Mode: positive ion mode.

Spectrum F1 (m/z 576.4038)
104.1088	24
124.9991	5	C2H6O4P+
184.0743	100	C5H15NO4P+
270.2816	6	C17H36NO+
393.3357	6	C25H45O3+ (loss of C5H14NO4P)
558.3926	5	C30H57NO6P+ (loss of H2O)
576.4033	99	C30H59NO7P+ precursor
ID: LPC 22:2, C30H58NO7P, [M+H]+; lysophosphatidylcholine by its class-specific fragments. The chain is known only by its carbons and double bonds. RT = 9.5 min

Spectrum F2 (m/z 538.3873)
86.0962	3	C5H12N+
104.1073	13	C5H14NO+
124.9995	2	C2H6O4P+
184.0740	47	C5H15NO4P+
185.0774	4
355.3181	5
520.3760	3	C27H55NO6P+ (loss of H2O)
536.4058	3
538.3874	100	C27H57NO7P+ precursor
ID: Level 3: LPC 19:0 | C27H56NO7P | [M+H]+. RT = 9.5 min

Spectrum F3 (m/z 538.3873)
86.0983	4
104.1077	16	C5H14NO+
140.0669	5
184.0741	61	C5H15NO4P+
185.0787	4
270.2784	4	C17H36NO+
355.3203	7	C22H43O3+ (loss of C5H14NO4P)
520.3687	3
535.3000	7
538.3878	100	C27H57NO7P+ precursor
ID: Fragments are those of a lysophosphatidylcholine. Mass fits LPC 19:0, C27H56NO7P, as [M+H]+. RT = 9.5 min

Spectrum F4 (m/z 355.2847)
81.0706	18	C6H9+
95.0866	14	C7H11+
109.1026	16	C8H13+
175.1505	11
245.2263	56	C18H29+ (loss of C3H10O4)
246.2315	13
263.2381	100	C18H31O+ (loss of C3H8O3)
264.2394	13
337.2743	28	C21H37O3+ (loss of H2O)
355.2819	35	C21H39O4+ precursor
ID: C21H38O4, [M+H]+: MG 18:2 or an isomer (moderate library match). RT = 9.6 min

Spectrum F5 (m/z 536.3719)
216.0658	4
262.2532	3	C18H32N+
364.3581	5	C24H46NO+ (loss of C3H9O6P)
395.3530	49	C25H47O3+ (loss of C2H8NO4P)
396.3529	12
475.3155	3
518.3630	16	C27H53NO6P+ (loss of H2O)
518.4972	6
519.3656	6
536.3704	100	C27H55NO7P+ precursor
ID: LPE 22:1, C27H54NO7P, [M+H]+; lysophosphatidylethanolamine by its class-specific fragments. RT = 9.9 min

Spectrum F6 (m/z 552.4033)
104.1075	13	C5H14NO+
106.0516	3
125.0011	3	C2H6O4P+
184.0735	46	C5H15NO4P+
369.3359	15	C23H45O3+ (loss of C5H14NO4P)
449.3012	3	C23H46O6P+ (loss of C5H13NO)
534.3975	3	C28H57NO6P+ (loss of H2O)
536.3384	5
549.4751	3
552.4027	100	C28H59NO7P+ precursor
ID: [M+H]+ of LPC 20:0, C28H58NO7P (rule-based lipid annotation). RT = 9.9 min

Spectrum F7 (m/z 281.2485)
81.0714	24
83.0859	25	C6H11+ (loss of C12H22O2)
97.1011	80	C7H13+ (loss of C11H20O2)
111.1172	28	C8H15+ (loss of C10H18O2)
125.1347	21
133.1047	20
245.2292	38
263.2395	100	C18H31O+ (loss of H2O)
264.2368	20
281.2486	37	C18H33O2+ precursor
ID: Composition C18H33O2+; not identified further. Class: Fatty Acyls. RT = 10.2 min

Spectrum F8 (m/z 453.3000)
95.0870	6	C7H11+
113.0004	11	CH6O4P+
123.1160	6
169.0267	65	C4H10O5P+
187.0389	5
267.2733	5
341.3044	100	C21H41O3+ (loss of CH5O4P)
342.3080	21
343.3100	5
435.2883	34	C22H44O6P+ (loss of H2O)
ID: Likely formula C22H45O7P ([M+H]+, ion C22H46O7P+). Class: Glycerophospholipids. RT = 10.4 min.
Chance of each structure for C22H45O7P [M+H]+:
- 53% CCCCCCCCCCCCCCCCCC(=O)OCC(O)COP(=O)(O)OC
- 3% CCCCCCCCCCCCCCCCCC(=O)OC(CO)COP(=O)(O)OC (in silico)
- 44% other

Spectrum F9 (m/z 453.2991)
113.0009	19	CH6O4P+
169.0271	79	C4H10O5P+
187.0389	12
341.3058	100	C21H41O3+ (loss of CH5O4P)
342.3093	16
435.2888	39	C22H44O6P+ (loss of H2O)
436.2890	9
ID: Likely formula C22H45O7P ([M+H]+, ion C22H46O7P+). RT = 10.4 min.
Chance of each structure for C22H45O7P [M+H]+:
- 54% CCCCCCCCCCCCCCCCCC(=O)OCC(O)COP(=O)(O)OC
- 3% CCCCCCCCCCCCCCCCCC(=O)OC(CO)COP(=O)(O)OC (in silico)
- 43% other

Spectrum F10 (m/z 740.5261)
119.0870	9	C9H11+
133.0985	8
184.0746	62	C5H15NO4P+
203.1781	7
313.2778	20	C22H35N+•
314.2799	13
599.5070	100	C39H67O4+ (loss of C2H8NO4P)
600.5079	35
738.5405	8
740.5278	56	C41H75NO8P+ precursor
ID: Composition C41H75NO8P+; not identified further. Class: Glycerophospholipids. RT = 10.5 min

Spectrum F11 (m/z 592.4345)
104.1068	20	C5H14NO+
124.9973	5
155.0074	5
175.1352	7
184.0744	83	C5H15NO4P+
185.0773	6
264.2725	4
409.3718	20
410.3754	5
592.4355	100	C31H63NO7P+ precursor
ID: LPC 23:1, C31H62NO7P, [M+H]+; lysophosphatidylcholine by its class-specific fragments. RT = 10.5 min

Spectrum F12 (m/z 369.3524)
95.0865	8	C7H11+
109.1013	9	C8H13+
135.1168	11	C10H15+
147.1180	22	C11H15+
161.1335	19	C12H17+
175.1499	12	C13H19+ (loss of C14H26)
203.1800	6	C15H23+ (loss of C12H22)
215.1793	7	C16H23+ (loss of C11H22)
243.2155	6
369.3534	100	C27H45+ precursor
ID: Composition C27H45+; not identified further. Class: Steroids and steroid derivatives. RT = 10.8 min

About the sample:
Sample origin: Mus musculus
Instrument: maXis
Preparation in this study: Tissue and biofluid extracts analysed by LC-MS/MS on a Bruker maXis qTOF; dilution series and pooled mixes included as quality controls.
Sample metadata: treatment: poly I:C, no Streptococcus; material: colon
Data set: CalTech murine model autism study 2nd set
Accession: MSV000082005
